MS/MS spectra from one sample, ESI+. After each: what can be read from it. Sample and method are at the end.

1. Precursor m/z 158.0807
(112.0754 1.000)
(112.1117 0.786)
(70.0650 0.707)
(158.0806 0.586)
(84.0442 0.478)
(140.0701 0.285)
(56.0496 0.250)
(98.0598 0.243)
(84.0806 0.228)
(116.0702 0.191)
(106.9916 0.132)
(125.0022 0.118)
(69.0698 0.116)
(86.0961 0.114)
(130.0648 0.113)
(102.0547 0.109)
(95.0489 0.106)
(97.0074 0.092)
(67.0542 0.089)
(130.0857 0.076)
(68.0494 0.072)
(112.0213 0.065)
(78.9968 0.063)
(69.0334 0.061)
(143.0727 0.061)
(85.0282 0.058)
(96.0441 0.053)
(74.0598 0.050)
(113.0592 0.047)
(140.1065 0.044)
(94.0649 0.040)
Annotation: The ion is C7H12NO3+. Confidence 1.00. Observed at 39 s.
Peak assignments: 56.0496 C3H6N+; 67.0542 C5H7+ (loss of C2H5NO3); 68.0494 C4H6N+ (loss of C3H6O3); 69.0334 C4H5O+ (loss of C3H7NO2); 69.0698 C5H9+ (loss of C2H3NO3); 70.0650 C4H8N+ (loss of C3H4O3); 74.0598 C3H8NO+ (loss of C4H4O2); 84.0442 C4H6NO+ (loss of C3H6O2); 84.0806 C5H10N+ (loss of C2H2O3); 85.0282 C4H5O2+ (loss of C3H7NO); 86.0961 C5H12N+ (loss of C2O3); 94.0649 C6H8N+ (loss of CH2O2 + H2O); 95.0489 C6H7O+ (loss of CH5NO2); 96.0441 C5H6NO+ (loss of C2H6O2); 98.0598 C5H8NO+ (loss of C2H4O2); 102.0547 C4H8NO2+ (loss of C3H4O); 112.0754 C6H10NO+ (loss of CH2O2); 113.0592 C6H9O2+ (loss of CH3NO); 116.0702 C5H10NO2+ (loss of C2H2O); 130.0857 C6H12NO2+ (loss of CO); 140.0701 C7H10NO2+ (loss of H2O); 158.0806 precursor
Possible structures (probability): 2-(ethylamino)pentanedioic acid, CCNC(CCC(=O)O)C(=O)O as [M+H-H2O]+ (10%); 1-ethyl-5-oxopyrrolidine-2-carboxylic acid, CCN1C(=O)CCC1C(=O)O as [M+H]+ (6%); not listed (84%)

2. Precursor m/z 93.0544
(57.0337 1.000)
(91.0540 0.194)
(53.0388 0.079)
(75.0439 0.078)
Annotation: Likely formula C3H8O3 ([M+H]+, ion C3H9O3+). Confidence 1.00. Observed at 39 s.
Peak assignments: 57.0337 C3H5O+ (loss of 2 H2O); 75.0439 C3H7O2+ (loss of H2O)
Possible structures for C3H8O3 [M+H]+ (probability): Glycerol, OCC(O)CO (62%); not listed (38%)

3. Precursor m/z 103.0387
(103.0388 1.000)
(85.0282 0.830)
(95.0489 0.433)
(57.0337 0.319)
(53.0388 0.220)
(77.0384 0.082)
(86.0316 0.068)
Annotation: Likely formula C4H6O3 ([M+H]+, ion C4H7O3+). Confidence 0.98. Observed at 37 s.
Peak assignments: 57.0337 C3H5O+ (loss of CH2O2); 85.0282 C4H5O2+ (loss of H2O); 103.0388 precursor
Possible structures for C4H6O3 [M+H]+ (probability): Acetoacetic acid, CC(=O)CC(=O)O (21%); T-HCA, O=C(O)C=CCO (11%); not listed (68%)

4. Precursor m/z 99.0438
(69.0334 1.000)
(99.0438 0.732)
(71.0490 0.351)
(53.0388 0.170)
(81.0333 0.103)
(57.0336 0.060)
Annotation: The ion is C5H7O2+. Confidence 0.99. Observed at 38 s.
Peak assignments: 53.0388 C4H5+ (loss of CH2O2); 57.0336 C3H5O+ (loss of C2H2O); 69.0334 C4H5O+ (loss of CH2O); 71.0490 C4H7O+ (loss of CO); 81.0333 C5H5O+ (loss of H2O); 99.0438 precursor

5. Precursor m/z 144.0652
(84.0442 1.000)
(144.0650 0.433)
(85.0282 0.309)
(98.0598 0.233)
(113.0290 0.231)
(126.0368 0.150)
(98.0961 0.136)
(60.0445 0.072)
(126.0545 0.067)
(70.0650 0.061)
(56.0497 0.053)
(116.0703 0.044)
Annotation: The ion is C6H10NO3+. Confidence 1.00. Observed at 38 s.
Peak assignments: 56.0497 C3H6N+ (loss of C3H4O3); 60.0445 C2H6NO+ (loss of C4H4O2); 70.0650 C4H8N+ (loss of C2H2O3); 84.0442 C4H6NO+ (loss of C2H4O2); 85.0282 C4H5O2+ (loss of C2H5NO); 98.0598 C5H8NO+ (loss of CH2O2); 116.0703 C5H10NO2+ (loss of CO); 126.0545 C6H8NO2+ (loss of H2O); 144.0650 precursor

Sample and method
Species: Mus musculus
Acquired on: Q Exactive
Time: 12 days
Material: stomach tissue
Health: Chagas disease (infected)
Method: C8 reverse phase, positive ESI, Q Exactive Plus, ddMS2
Stomach position: right
Title: Mice GIMap Stomach Positive
MassIVE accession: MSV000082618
